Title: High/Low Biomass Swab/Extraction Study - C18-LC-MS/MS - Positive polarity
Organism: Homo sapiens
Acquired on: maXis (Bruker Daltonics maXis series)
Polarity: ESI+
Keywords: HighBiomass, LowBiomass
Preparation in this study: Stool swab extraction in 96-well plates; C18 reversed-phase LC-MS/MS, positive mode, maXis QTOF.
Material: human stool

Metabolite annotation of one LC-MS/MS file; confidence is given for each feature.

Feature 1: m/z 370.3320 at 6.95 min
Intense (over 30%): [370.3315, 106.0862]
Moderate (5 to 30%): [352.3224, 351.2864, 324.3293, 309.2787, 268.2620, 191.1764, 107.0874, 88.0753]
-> Composition C22H44NO3+; not identified further.
Fragment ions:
- 88.0753: C4H10NO+
- 106.0862: C4H12NO2+
- 268.2620: C17H34NO+
- 309.2787: C20H37O2+ loss of C2H7NO
- 324.3293: C21H42NO+ loss of CH2O2
- 352.3224: C22H42NO2+ loss of H2O
- 370.3315: C22H44NO3+ (precursor)

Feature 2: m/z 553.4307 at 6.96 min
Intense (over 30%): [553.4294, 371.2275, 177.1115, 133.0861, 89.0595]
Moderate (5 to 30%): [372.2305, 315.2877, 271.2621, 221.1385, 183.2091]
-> Likely formula C29H60O9 ([M+H]+, ion C29H61O9+).
Fragment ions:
- 89.0595: C4H9O2+
- 133.0861: C6H13O3+
- 177.1115: C8H17O4+
- 221.1385: C10H21O5+
- 271.2621: C17H35O2+
- 315.2877: C19H39O3+
- 371.2275: C16H35O9+
- 553.4294: C29H61O9+ (precursor)
Candidates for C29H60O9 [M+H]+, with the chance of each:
- CCCCCCCCCCCCCOCCOCCOCCOCCOCCOCCOCCOCCO (0.36)
- CC(C)CCCCCCCCCCOCCOCCOCCOCCOCCOCCOCCOCCO (0.05)
- other (0.59)

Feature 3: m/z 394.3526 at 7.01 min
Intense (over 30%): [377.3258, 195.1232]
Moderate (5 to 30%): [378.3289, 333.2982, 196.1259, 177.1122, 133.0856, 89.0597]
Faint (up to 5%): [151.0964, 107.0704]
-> Likely formula C21H44O5 ([M+NH4]+, ion C21H48NO5+). Likely class: Organooxygen compounds.
Fragment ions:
- 107.0704: C4H11O3+
- 151.0964: C6H15O4+
- 195.1232: C8H19O5+
- 333.2982: C19H41O4+ loss of C2H7NO
- 377.3258: C21H45O5+ loss of NH3
Candidates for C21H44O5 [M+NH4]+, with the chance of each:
- 2-[2-[2-(2-tridecoxyethoxy)ethoxy]ethoxy]ethanol, CCCCCCCCCCCCCOCCOCCOCCOCCO (0.25)
- 2-[2-[2-[2-(11-methyldodecoxy)ethoxy]ethoxy]ethoxy]ethanol, CC(C)CCCCCCCCCCOCCOCCOCCOCCO (0.03)
- other (0.72)

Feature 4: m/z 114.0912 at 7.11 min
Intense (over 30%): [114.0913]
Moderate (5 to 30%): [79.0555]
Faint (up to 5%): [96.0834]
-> Composition C6H12NO+; not identified further.
Fragment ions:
- 79.0555: C6H7+ loss of H2O + NH3
- 114.0913: C6H12NO+ (precursor)

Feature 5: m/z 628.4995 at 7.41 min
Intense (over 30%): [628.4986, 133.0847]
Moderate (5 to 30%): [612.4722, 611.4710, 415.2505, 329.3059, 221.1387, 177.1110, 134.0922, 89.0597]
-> Likely formula C32H66O10 ([M+NH4]+, ion C32H70NO10+). Likely class: Organooxygen compounds.
Fragment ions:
- 89.0597: C4H9O2+
- 133.0847: C6H13O3+
- 177.1110: C8H17O4+
- 221.1387: C10H21O5+
- 329.3059: C20H41O3+
- 415.2505: C18H39O10+
- 611.4710: C32H67O10+ loss of NH3
- 628.4986: C32H70NO10+ (precursor)
Candidates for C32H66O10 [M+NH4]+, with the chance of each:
- CCCCCCCCCCCCCCOCCOCCOCCOCCOCCOCCOCCOCCOCCO (0.47)
- other (0.53)

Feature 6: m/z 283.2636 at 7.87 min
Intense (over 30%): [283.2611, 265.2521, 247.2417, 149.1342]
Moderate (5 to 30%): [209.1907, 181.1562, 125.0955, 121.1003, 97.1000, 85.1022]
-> Composition C18H35O2+; not identified further. Likely class: Fatty Acyls.
Fragment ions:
- 85.1022: C6H13+
- 97.1000: C7H13+
- 121.1003: C9H13+
- 125.0955: C8H13O+
- 209.1907: C14H25O+ loss of C4H10O
- 247.2417: C18H31+ loss of 2 H2O
- 265.2521: C18H33O+ loss of H2O
- 283.2611: C18H35O2+ (precursor)

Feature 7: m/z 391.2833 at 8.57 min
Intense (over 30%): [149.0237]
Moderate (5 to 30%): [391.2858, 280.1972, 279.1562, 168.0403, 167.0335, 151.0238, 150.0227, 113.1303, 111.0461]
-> Likely formula C24H38O4 ([M+H]+, ion C24H39O4+). Likely class: Benzene and substituted derivatives.
Fragment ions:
- 149.0237: C8H5O3+
- 167.0335: C8H7O4+
- 391.2858: C24H39O4+ (precursor)
